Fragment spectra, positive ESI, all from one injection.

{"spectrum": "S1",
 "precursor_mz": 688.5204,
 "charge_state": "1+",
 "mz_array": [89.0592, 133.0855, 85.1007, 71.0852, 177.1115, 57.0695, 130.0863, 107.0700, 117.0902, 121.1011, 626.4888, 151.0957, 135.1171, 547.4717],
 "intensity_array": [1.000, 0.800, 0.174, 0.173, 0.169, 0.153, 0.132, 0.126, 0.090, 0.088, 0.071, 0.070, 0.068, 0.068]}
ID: Ion C34H74NO12+, likely [M+NH4]+ of C34H70O12; structure open. Likely class: Organooxygen compounds. Observed at 610 s.
Possible structures for C34H70O12 [M+NH4]+ (probability): CCCCCCCCCCCCOCCOCCOCCOCCOCCOCCOCCOCCOCCOCCOCCO: 0.30 | something else: 0.70
Fragment ions: 57.0695 C4H9+ | 71.0852 C5H11+ | 85.1007 C6H13+ | 89.0592 C4H9O2+ | 107.0700 C4H11O3+ | 117.0902 C6H13O2+ | 121.1011 C9H13+ | 133.0855 C6H13O3+ | 135.1171 C10H15+ | 151.0957 C6H15O4+ | 177.1115 C8H17O4+

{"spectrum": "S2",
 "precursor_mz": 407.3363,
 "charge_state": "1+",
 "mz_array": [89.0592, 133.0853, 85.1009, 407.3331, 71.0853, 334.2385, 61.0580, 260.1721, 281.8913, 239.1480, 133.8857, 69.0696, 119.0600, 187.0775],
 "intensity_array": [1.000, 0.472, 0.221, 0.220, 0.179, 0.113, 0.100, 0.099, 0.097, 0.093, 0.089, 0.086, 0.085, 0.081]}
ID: C22H46O6, [M+H]+: Laureth-5 or an isomer (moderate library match). CCCCCCCCCCCCOCCOCCOCCOCCOCCO Branching and double-bond position are not determined by this spectrum. Compound class: Organic oxygen compounds > Organooxygen compounds. Observed at 615 s.
Fragment ions: 69.0696 C5H9+ | 71.0853 C5H11+ | 85.1009 C6H13+ | 239.1480 C10H23O6+ | 407.3331 C22H47O6+ (precursor)

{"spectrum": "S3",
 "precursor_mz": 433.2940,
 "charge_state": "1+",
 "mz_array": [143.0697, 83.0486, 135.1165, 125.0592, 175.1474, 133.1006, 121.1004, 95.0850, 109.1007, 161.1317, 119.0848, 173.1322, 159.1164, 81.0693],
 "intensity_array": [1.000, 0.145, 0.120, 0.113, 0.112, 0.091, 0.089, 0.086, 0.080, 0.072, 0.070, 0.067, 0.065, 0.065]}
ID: The ion is C26H41O5+. Observed at 620 s.
Fragment ions: 81.0693 C6H9+ | 83.0486 C5H7O+ | 95.0850 C7H11+ | 109.1007 C8H13+ | 119.0848 C9H11+ | 121.1004 C9H13+ | 125.0592 C7H9O2+ | 133.1006 C10H13+ | 135.1165 C10H15+ | 143.0697 C7H11O3+ | 159.1164 C12H15+ | 161.1317 C12H17+ | 173.1322 C13H17+ | 175.1474 C13H19+

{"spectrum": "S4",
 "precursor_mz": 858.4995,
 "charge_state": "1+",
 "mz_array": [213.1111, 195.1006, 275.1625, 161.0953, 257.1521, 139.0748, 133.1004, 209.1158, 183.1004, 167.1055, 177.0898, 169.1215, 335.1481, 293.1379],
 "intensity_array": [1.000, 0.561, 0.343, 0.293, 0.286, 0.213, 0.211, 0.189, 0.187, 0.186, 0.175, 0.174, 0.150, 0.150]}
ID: The ion is C47H72NO13+. Observed at 623 s.
Fragment ions: 133.1004 C10H13+ | 139.0748 C8H11O2+ | 161.0953 C11H13O+ | 167.1055 C10H15O2+ | 169.1215 C10H17O2+ | 177.0898 C11H13O2+ | 183.1004 C10H15O3+ | 195.1006 C11H15O3+ | 209.1158 C12H17O3+ | 213.1111 C11H17O4+ | 257.1521 C17H21O2+ | 275.1625 C17H23O3+ | 293.1379 C16H21O5+ | 335.1481 C18H23O6+

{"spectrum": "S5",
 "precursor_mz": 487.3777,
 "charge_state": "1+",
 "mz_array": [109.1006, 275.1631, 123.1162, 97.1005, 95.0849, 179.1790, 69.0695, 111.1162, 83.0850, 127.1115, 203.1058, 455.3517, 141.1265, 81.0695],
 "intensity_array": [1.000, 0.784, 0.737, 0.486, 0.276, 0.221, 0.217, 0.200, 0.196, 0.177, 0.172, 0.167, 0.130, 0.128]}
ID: The ion is C31H51O4+. Observed at 624 s.
Fragment ions: 69.0695 C5H9+ | 81.0695 C6H9+ | 83.0850 C6H11+ | 95.0849 C7H11+ | 97.1005 C7H13+ | 109.1006 C8H13+ | 111.1162 C8H15+ | 123.1162 C9H15+ | 127.1115 C8H15O+ | 141.1265 C9H17O+ | 179.1790 C13H23+ | 203.1058 C13H15O2+ | 275.1631 C17H23O3+ | 455.3517 C30H47O3+ (loss of CH4O)

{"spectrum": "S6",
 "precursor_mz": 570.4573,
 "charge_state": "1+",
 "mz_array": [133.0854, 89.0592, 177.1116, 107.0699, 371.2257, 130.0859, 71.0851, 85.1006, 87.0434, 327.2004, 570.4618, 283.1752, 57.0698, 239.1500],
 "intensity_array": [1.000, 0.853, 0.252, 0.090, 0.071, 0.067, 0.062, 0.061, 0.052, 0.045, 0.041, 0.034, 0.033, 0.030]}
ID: Ion C29H64NO9+, likely [M+NH4]+ of C29H60O9; structure open. Likely class: Organooxygen compounds. Observed at 628 s.
Possible structures for C29H60O9 [M+NH4]+ (probability): CCCCCCCCCCCC(C)OCCOCCOCCOCCOCCOCCOCCOCCO: 0.26 | CCCCCCCCCCCCCOCCOCCOCCOCCOCCOCCOCCOCCO: 0.14 | CCCCCCCCCCC(CC)OCCOCCOCCOCCOCCOCCOCCOCCO (in silico): 0.04 | CCCCCCC(CCCCCC)OCCOCCOCCOCCOCCOCCOCCOCCO (in silico): 0.03 | something else: 0.53
Fragment ions: 71.0851 C5H11+ | 85.1006 C6H13+ | 87.0434 C4H7O2+ | 89.0592 C4H9O2+ | 107.0699 C4H11O3+ | 133.0854 C6H13O3+ | 177.1116 C8H17O4+ | 327.2004 C14H31O8+ | 371.2257 C16H35O9+ | 570.4618 C29H64NO9+ (precursor)

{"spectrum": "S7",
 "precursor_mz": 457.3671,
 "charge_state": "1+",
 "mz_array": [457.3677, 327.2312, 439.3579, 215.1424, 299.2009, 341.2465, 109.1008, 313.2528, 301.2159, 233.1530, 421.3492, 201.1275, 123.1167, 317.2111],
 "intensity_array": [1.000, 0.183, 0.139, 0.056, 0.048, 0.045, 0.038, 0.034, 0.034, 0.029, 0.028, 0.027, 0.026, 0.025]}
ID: The ion is C30H49O3+. Observed at 630 s.
Fragment ions: 109.1008 C8H13+ | 123.1167 C9H15+ | 201.1275 C14H17O+ | 215.1424 C15H19O+ | 233.1530 C15H21O2+ | 301.2159 C20H29O2+ | 317.2111 C20H29O3+ | 327.2312 C22H31O2+ | 341.2465 C23H33O2+ | 457.3677 C30H49O3+ (precursor)

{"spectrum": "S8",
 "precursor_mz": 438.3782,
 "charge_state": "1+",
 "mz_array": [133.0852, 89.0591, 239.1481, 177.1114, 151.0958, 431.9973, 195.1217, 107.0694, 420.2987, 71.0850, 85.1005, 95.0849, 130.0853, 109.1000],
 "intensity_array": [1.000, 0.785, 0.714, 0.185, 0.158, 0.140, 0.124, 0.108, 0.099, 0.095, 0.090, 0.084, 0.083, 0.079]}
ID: Ion C23H52NO6+, likely [M+NH4]+ of C23H48O6; structure open. Likely class: Organooxygen compounds. Observed at 631 s.
Possible structures for C23H48O6 [M+NH4]+ (probability): 2-[2-[2-[2-(2-tridecoxyethoxy)ethoxy]ethoxy]ethoxy]ethanol, CCCCCCCCCCCCCOCCOCCOCCOCCOCCO: 0.22 | CCCCCCCCCCCC(C)OCCOCCOCCOCCOCCO (in silico): 0.05 | something else: 0.73
Fragment ions: 71.0850 C5H11+ | 85.1005 C6H13+ | 95.0849 C7H11+ | 107.0694 C4H11O3+ | 109.1000 C8H13+ | 151.0958 C6H15O4+ | 195.1217 C8H19O5+ | 239.1481 C10H23O6+

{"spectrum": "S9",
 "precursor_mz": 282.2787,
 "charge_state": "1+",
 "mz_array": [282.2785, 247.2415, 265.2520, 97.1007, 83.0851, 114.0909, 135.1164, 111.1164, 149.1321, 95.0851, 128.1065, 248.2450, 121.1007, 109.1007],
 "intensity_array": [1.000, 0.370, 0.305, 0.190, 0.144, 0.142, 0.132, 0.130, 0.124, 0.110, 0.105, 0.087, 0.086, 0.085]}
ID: The ion is C18H36NO+. Likely class: Fatty Acyls. Observed at 639 s.
Fragment ions: 83.0851 C6H11+ | 95.0851 C7H11+ | 97.1007 C7H13+ | 109.1007 C8H13+ | 111.1164 C8H15+ | 114.0909 C6H12NO+ | 121.1007 C9H13+ | 128.1065 C7H14NO+ | 135.1164 C10H15+ | 149.1321 C11H17+ | 247.2415 C18H31+ (loss of H2O + NH3) | 265.2520 C18H33O+ (loss of NH3) | 282.2785 C18H36NO+ (precursor)

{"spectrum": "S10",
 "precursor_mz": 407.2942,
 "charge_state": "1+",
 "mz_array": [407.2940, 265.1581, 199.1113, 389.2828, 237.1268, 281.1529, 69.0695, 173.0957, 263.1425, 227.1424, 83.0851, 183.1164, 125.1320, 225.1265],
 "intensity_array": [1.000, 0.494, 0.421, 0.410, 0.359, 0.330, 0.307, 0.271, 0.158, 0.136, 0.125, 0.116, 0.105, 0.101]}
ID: The ion is C28H39O2+. Observed at 643 s.
Fragment ions: 69.0695 C5H9+ | 83.0851 C6H11+ | 125.1320 C9H17+ | 173.0957 C12H13O+ | 183.1164 C14H15+ | 199.1113 C14H15O+ | 225.1265 C16H17O+ | 227.1424 C16H19O+ | 237.1268 C17H17O+ | 263.1425 C19H19O+ | 265.1581 C19H21O+ | 281.1529 C19H21O2+ | 389.2828 C28H37O+ (loss of H2O) | 407.2940 C28H39O2+ (precursor)

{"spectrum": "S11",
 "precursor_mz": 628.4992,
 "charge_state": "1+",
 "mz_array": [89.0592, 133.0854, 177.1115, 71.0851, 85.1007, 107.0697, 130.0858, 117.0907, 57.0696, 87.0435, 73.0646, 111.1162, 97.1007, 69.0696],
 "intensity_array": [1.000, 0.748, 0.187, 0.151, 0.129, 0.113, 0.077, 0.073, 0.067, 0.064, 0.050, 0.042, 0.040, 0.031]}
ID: The ion is C32H70NO10+. Likely class: Organooxygen compounds. Observed at 646 s.
Fragment ions: 57.0696 C4H9+ | 71.0851 C5H11+ | 73.0646 C4H9O+ | 85.1007 C6H13+ | 87.0435 C4H7O2+ | 89.0592 C4H9O2+ | 97.1007 C7H13+ | 107.0697 C4H11O3+ | 111.1162 C8H15+ | 117.0907 C6H13O2+ | 133.0854 C6H13O3+ | 177.1115 C8H17O4+

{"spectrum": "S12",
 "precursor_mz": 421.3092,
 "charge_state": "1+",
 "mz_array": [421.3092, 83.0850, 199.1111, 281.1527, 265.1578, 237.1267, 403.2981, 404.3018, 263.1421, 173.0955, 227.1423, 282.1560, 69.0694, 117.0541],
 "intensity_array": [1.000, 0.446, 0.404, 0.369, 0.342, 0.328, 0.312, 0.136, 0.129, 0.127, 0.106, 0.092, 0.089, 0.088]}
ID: The ion is C29H41O2+. Observed at 653 s.
Fragment ions: 69.0694 C5H9+ | 83.0850 C6H11+ | 173.0955 C12H13O+ | 199.1111 C14H15O+ | 227.1423 C16H19O+ | 237.1267 C17H17O+ | 263.1421 C19H19O+ | 265.1578 C19H21O+ | 281.1527 C19H21O2+ | 403.2981 C29H39O+ (loss of H2O) | 421.3092 C29H41O2+ (precursor)

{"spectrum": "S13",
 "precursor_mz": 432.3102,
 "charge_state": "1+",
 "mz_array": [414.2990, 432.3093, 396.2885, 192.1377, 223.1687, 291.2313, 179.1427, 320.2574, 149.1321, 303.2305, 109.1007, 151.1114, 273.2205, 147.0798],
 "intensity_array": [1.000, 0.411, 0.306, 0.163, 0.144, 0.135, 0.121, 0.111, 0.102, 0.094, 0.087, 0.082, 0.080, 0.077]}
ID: The ion is C26H42NO4+. Observed at 655 s.
Fragment ions: 109.1007 C8H13+ | 147.0798 C10H11O+ | 149.1321 C11H17+ | 151.1114 C10H15O+ | 179.1427 C12H19O+ | 192.1377 C12H18NO+ | 223.1687 C14H23O2+ | 273.2205 C19H29O+ | 291.2313 C19H31O2+ | 303.2305 C20H31O2+ | 320.2574 C20H34NO2+ | 396.2885 C26H38NO2+ (loss of 2 H2O) | 414.2990 C26H40NO3+ (loss of H2O) | 432.3093 C26H42NO4+ (precursor)

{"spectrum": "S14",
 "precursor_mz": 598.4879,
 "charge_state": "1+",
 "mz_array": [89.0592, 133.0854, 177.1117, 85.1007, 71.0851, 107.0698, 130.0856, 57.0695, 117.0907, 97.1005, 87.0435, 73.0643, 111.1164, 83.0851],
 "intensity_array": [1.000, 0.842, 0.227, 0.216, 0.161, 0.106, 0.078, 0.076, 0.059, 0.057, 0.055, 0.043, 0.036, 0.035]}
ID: The ion is C31H68NO9+. Likely class: Organooxygen compounds. Observed at 660 s.
Fragment ions: 57.0695 C4H9+ | 71.0851 C5H11+ | 73.0643 C4H9O+ | 85.1007 C6H13+ | 87.0435 C4H7O2+ | 97.1005 C7H13+ | 107.0698 C4H11O3+ | 117.0907 C6H13O2+

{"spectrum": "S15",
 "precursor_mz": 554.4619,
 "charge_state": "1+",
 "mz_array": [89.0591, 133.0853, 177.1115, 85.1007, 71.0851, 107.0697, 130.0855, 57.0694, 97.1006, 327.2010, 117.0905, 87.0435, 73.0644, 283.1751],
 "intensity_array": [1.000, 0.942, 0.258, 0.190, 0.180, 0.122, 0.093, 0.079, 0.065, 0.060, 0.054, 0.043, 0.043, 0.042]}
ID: The ion is C29H64NO8+. Likely class: Organooxygen compounds. Observed at 661 s.
Fragment ions: 57.0694 C4H9+ | 71.0851 C5H11+ | 73.0644 C4H9O+ | 85.1007 C6H13+ | 87.0435 C4H7O2+ | 97.1006 C7H13+ | 107.0697 C4H11O3+ | 117.0905 C6H13O2+ | 283.1751 C12H27O7+ | 327.2010 C14H31O8+

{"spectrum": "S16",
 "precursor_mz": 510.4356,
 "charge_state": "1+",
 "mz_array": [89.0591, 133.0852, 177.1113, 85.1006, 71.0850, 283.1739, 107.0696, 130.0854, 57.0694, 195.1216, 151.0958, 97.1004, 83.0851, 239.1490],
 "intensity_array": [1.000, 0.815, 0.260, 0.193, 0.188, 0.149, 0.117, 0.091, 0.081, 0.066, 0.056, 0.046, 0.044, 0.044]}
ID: Ion C27H60NO7+, likely [M+NH4]+ of C27H56O7; structure open. Likely class: Organooxygen compounds. Observed at 662 s.
Possible structures for C27H56O7 [M+NH4]+ (probability): CCCCCCCCCCCCCCCOCCOCCOCCOCCOCCOCCO: 0.50 | something else: 0.50
Fragment ions: 57.0694 C4H9+ | 71.0850 C5H11+ | 83.0851 C6H11+ | 85.1006 C6H13+ | 97.1004 C7H13+ | 107.0696 C4H11O3+ | 151.0958 C6H15O4+ | 195.1216 C8H19O5+ | 283.1739 C12H27O7+

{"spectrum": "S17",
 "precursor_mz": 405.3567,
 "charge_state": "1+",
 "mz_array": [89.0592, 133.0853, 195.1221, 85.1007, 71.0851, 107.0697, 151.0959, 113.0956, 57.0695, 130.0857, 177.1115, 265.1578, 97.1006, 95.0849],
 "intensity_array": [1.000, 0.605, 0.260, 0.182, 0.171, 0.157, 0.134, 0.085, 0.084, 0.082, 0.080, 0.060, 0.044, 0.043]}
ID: Ion C23H49O5+, likely [M+H]+ of C23H48O5; structure open. Likely class: Organooxygen compounds. Observed at 664 s.
Possible structures for C23H48O5 [M+H]+ (probability): 2-[2-[2-(2-pentadecoxyethoxy)ethoxy]ethoxy]ethanol, CCCCCCCCCCCCCCCOCCOCCOCCOCCO: 0.30 | CC(C)CCCC(C)CCCC(C)CCOCCOCCOCCOCCO: 0.04 | something else: 0.66
Fragment ions: 57.0695 C4H9+ | 71.0851 C5H11+ | 85.1007 C6H13+ | 95.0849 C7H11+ | 97.1006 C7H13+ | 107.0697 C4H11O3+ | 113.0956 C7H13O+ | 151.0959 C6H15O4+ | 195.1221 C8H19O5+

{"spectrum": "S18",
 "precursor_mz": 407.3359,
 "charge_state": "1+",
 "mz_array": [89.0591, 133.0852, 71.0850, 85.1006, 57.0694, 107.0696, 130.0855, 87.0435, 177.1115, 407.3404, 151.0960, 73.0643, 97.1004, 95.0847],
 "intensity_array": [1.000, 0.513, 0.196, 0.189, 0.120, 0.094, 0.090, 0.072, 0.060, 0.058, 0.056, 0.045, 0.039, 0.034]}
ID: Tentative: Laureth-5 (C22H46O6, [M+H]+), CCCCCCCCCCCCOCCOCCOCCOCCOCCO, or a close isomer. Chain isomers are possible. (Organic oxygen compounds > Organooxygen compounds). Observed at 669 s.
Fragment ions: 57.0694 C4H9+ | 71.0850 C5H11+ | 73.0643 C4H9O+ | 85.1006 C6H13+ | 87.0435 C4H7O2+ | 97.1004 C7H13+ | 151.0960 C6H15O4+

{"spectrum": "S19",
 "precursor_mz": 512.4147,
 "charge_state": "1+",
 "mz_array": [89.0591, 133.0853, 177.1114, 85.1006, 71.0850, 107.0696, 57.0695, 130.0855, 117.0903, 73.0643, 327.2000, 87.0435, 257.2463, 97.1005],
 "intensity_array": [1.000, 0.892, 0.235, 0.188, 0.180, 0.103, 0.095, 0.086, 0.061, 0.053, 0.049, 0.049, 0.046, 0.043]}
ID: The ion is C26H58NO8+. Likely class: Organooxygen compounds. Observed at 675 s.
Fragment ions: 57.0695 C4H9+ | 71.0850 C5H11+ | 73.0643 C4H9O+ | 85.1006 C6H13+ | 87.0435 C4H7O2+ | 89.0591 C4H9O2+ | 97.1005 C7H13+ | 107.0696 C4H11O3+ | 117.0903 C6H13O2+ | 133.0853 C6H13O3+ | 177.1114 C8H17O4+ | 257.2463 C16H33O2+ | 327.2000 C14H31O8+

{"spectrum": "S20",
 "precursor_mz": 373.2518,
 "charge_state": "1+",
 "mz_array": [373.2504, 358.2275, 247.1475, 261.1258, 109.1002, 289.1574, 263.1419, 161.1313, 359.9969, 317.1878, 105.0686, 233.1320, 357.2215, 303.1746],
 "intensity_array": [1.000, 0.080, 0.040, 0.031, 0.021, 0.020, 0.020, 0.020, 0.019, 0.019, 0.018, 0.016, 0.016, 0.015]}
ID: Tentative composition C27H33O+. Observed at 676 s.
Fragment ions: 105.0686 C8H9+ | 109.1002 C8H13+ | 161.1313 C12H17+ | 233.1320 C18H17+ | 247.1475 C19H19+ | 261.1258 C19H17O+ | 263.1419 C19H19O+ | 289.1574 C21H21O+ (loss of C6H12) | 317.1878 C23H25O+ (loss of C4H8) | 358.2275 C26H30O+• | 373.2504 C27H33O+ (precursor)

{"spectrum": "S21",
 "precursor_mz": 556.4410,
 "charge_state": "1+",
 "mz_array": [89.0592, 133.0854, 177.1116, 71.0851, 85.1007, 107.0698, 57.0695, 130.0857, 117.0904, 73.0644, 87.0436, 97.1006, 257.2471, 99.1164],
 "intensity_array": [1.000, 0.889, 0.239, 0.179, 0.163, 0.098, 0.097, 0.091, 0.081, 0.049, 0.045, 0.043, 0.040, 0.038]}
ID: The ion is C28H62NO9+. Likely class: Organooxygen compounds. Observed at 677 s.
Fragment ions: 57.0695 C4H9+ | 71.0851 C5H11+ | 73.0644 C4H9O+ | 85.1007 C6H13+ | 87.0436 C4H7O2+ | 89.0592 C4H9O2+ | 97.1006 C7H13+ | 107.0698 C4H11O3+ | 117.0904 C6H13O2+ | 133.0854 C6H13O3+ | 177.1116 C8H17O4+

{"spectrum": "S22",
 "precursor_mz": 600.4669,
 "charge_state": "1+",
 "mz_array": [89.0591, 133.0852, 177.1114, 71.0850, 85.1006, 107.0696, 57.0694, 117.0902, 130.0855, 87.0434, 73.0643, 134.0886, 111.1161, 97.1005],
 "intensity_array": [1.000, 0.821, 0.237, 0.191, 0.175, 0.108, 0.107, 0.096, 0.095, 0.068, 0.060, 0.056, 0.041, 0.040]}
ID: The ion is C30H66NO10+. Likely class: Organooxygen compounds. Observed at 681 s.
Fragment ions: 57.0694 C4H9+ | 71.0850 C5H11+ | 73.0643 C4H9O+ | 85.1006 C6H13+ | 87.0434 C4H7O2+ | 89.0591 C4H9O2+ | 97.1005 C7H13+ | 107.0696 C4H11O3+ | 111.1161 C8H15+ | 117.0902 C6H13O2+ | 133.0852 C6H13O3+ | 177.1114 C8H17O4+

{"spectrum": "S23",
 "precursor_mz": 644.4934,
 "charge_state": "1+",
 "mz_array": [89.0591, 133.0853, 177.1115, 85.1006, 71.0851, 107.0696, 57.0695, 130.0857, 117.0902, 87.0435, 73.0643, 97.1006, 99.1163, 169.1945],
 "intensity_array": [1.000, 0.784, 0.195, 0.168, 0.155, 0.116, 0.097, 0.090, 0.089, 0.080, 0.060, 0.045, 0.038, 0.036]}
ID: Ion C32H70NO11+, likely [M+NH4]+ of C32H66O11; structure open. Likely class: Organooxygen compounds. Observed at 683 s.
Possible structures for C32H66O11 [M+NH4]+ (probability): CCCCCCCCCCCCOCCOCCOCCOCCOCCOCCOCCOCCOCCOCCO: 0.53 | something else: 0.47
Fragment ions: 57.0695 C4H9+ | 71.0851 C5H11+ | 73.0643 C4H9O+ | 85.1006 C6H13+ | 87.0435 C4H7O2+ | 89.0591 C4H9O2+ | 97.1006 C7H13+ | 107.0696 C4H11O3+ | 117.0902 C6H13O2+ | 133.0853 C6H13O3+ | 177.1115 C8H17O4+

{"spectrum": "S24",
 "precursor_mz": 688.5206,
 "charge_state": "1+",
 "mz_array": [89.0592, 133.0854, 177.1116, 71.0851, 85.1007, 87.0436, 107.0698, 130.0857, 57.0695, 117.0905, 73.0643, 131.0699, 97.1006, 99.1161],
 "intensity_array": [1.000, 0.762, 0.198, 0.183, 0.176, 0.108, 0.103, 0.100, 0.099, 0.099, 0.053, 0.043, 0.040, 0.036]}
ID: Ion C34H74NO12+, likely [M+NH4]+ of C34H70O12; structure open. Likely class: Organooxygen compounds. Observed at 685 s.
Possible structures for C34H70O12 [M+NH4]+ (probability): CCCCCCCCCCCCOCCOCCOCCOCCOCCOCCOCCOCCOCCOCCOCCO: 0.30 | something else: 0.70
Fragment ions: 57.0695 C4H9+ | 71.0851 C5H11+ | 73.0643 C4H9O+ | 85.1007 C6H13+ | 87.0436 C4H7O2+ | 89.0592 C4H9O2+ | 107.0698 C4H11O3+ | 117.0905 C6H13O2+ | 131.0699 C6H11O3+ | 133.0854 C6H13O3+ | 177.1116 C8H17O4+

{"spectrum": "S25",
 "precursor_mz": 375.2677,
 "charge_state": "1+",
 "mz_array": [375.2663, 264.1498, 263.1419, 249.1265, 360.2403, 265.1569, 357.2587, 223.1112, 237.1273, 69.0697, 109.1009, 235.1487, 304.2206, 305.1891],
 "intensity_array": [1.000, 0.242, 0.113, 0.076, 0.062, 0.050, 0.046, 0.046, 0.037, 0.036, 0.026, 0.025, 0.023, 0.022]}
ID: Tentative composition C27H35O+. Observed at 689 s.
Fragment ions: 69.0697 C5H9+ | 109.1009 C8H13+ | 223.1112 C16H15O+ | 237.1273 C17H17O+ | 249.1265 C18H17O+ | 263.1419 C19H19O+ | 264.1498 C19H20O+• | 265.1569 C19H21O+ | 305.1891 C22H25O+ (loss of C5H10) | 375.2663 C27H35O+ (precursor)

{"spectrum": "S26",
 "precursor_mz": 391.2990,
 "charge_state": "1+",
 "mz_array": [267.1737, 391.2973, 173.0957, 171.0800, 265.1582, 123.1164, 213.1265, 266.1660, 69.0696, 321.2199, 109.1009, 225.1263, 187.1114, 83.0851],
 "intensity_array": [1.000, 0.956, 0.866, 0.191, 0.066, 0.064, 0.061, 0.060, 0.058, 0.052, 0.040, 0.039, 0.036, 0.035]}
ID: Tentative composition C28H39O+. Observed at 713 s.
Fragment ions: 69.0696 C5H9+ | 109.1009 C8H13+ | 123.1164 C9H15+ | 171.0800 C12H11O+ | 173.0957 C12H13O+ | 213.1265 C15H17O+ | 265.1582 C19H21O+ | 267.1737 C19H23O+ | 321.2199 C23H29O+ (loss of C5H10) | 391.2973 C28H39O+ (precursor)

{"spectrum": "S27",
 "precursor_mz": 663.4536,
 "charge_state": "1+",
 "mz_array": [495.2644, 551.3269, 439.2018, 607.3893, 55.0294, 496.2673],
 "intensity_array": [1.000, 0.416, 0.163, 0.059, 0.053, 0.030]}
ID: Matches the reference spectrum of Tris(2,4-di-tert-butylphenyl)phosphate. Formula C42H63O4P, ion [M+H]+, structure CC(C)(C)c1ccc(OP(=O)(Oc2ccc(C(C)(C)C)cc2C(C)(C)C)Oc2ccc(C(C)(C)C)cc2C(C)(C)C)c(C(C)(C)C)c1. Belongs to Organic acids and derivatives > Organic phosphoric acids and derivatives. Observed at 721 s.
Fragment ions: 439.2018 C26H32O4P+ | 495.2644 C30H40O4P+ | 551.3269 C34H48O4P+ | 607.3893 C38H56O4P+ (loss of C4H8)

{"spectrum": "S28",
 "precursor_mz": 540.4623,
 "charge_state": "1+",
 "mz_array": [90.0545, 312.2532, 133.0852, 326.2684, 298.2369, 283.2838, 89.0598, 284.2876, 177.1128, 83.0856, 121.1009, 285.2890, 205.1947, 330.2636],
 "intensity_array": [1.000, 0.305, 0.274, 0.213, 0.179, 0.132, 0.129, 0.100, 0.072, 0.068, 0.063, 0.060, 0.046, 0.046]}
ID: Ion C32H62NO5+, likely [M+H]+ of C32H61NO5; structure open. Likely class: Carboxylic acids and derivatives. Observed at 794 s.
Possible structures for C32H61NO5 [M+H]+ (probability): CC(C)CCCCCCCCCCCC(=O)OC(CCCCCCCCCC(C)C)CC(=O)NCC(=O)O: 0.18 | something else: 0.82
Fragment ions: 83.0856 C6H11+ | 90.0545 C3H8NO2+ | 121.1009 C9H13+ | 205.1947 C15H25+ | 298.2369 C17H32NO3+ | 312.2532 C18H34NO3+ | 326.2684 C19H36NO3+ | 330.2636 C18H36NO4+

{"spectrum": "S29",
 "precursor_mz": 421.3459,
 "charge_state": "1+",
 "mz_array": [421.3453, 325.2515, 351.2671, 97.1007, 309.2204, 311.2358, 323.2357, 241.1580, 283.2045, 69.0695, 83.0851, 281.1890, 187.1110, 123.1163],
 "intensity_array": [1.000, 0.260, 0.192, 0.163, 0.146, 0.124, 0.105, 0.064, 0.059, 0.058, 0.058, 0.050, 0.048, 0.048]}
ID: The ion is C30H45O+. Observed at 801 s.
Fragment ions: 69.0695 C5H9+ | 83.0851 C6H11+ | 97.1007 C7H13+ | 123.1163 C9H15+ | 187.1110 C13H15O+ | 241.1580 C17H21O+ | 281.1890 C20H25O+ | 283.2045 C20H27O+ | 309.2204 C22H29O+ | 311.2358 C22H31O+ | 323.2357 C23H31O+ (loss of C7H14) | 325.2515 C23H33O+ (loss of C7H12) | 351.2671 C25H35O+ (loss of C5H10) | 421.3453 C30H45O+ (precursor)

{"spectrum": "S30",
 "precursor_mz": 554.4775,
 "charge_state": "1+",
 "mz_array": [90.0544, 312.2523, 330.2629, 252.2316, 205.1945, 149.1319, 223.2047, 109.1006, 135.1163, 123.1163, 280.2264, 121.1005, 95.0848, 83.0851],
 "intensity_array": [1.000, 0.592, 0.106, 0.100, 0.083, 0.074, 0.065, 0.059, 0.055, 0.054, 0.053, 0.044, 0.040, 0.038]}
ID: The ion is C33H64NO5+. Likely class: Carboxylic acids and derivatives. Observed at 817 s.
Fragment ions: 90.0544 C3H8NO2+ | 109.1006 C8H13+ | 121.1005 C9H13+ | 123.1163 C9H15+ | 135.1163 C10H15+ | 149.1319 C11H17+ | 205.1945 C15H25+ | 223.2047 C15H27O+ | 252.2316 C16H30NO+ | 280.2264 C17H30NO2+ | 312.2523 C18H34NO3+ | 330.2629 C18H36NO4+

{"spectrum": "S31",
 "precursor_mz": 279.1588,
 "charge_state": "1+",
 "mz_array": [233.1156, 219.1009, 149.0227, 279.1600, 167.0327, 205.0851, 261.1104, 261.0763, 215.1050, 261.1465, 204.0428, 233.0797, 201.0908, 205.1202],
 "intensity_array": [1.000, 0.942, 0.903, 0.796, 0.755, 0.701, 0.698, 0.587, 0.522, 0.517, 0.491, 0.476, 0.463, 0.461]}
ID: Ion C16H23O4+, likely [M+H]+ of C16H22O4; structure open. Observed at 932 s.
Possible structures for C16H22O4 [M+H]+ (probability): Dibutyl phthalate, CCCCOC(=O)c1ccccc1C(=O)OCCCC: 0.14 | something else: 0.86
Fragment ions: 149.0227 C8H5O3+ | 167.0327 C8H7O4+ | 201.0908 C13H13O2+ (loss of C3H10O2) | 205.0851 C12H13O3+ (loss of C4H10O) | 215.1050 C14H15O2+ (loss of C2H8O2) | 219.1009 C13H15O3+ (loss of C3H8O) | 233.1156 C14H17O3+ (loss of C2H6O) | 261.1465 C16H21O3+ (loss of H2O) | 279.1600 C16H23O4+ (precursor)

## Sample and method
Source given for the study: environmental samples
Instrument: LTQ Orbitrap Elite
Sample: extract: PPL solid-phase extraction; method: positive mode DDA LC-MS/MS, LTQ Orbitrap Elite; setting: coastal pier, diel sampling; material: seawater dissolved organic matter
Data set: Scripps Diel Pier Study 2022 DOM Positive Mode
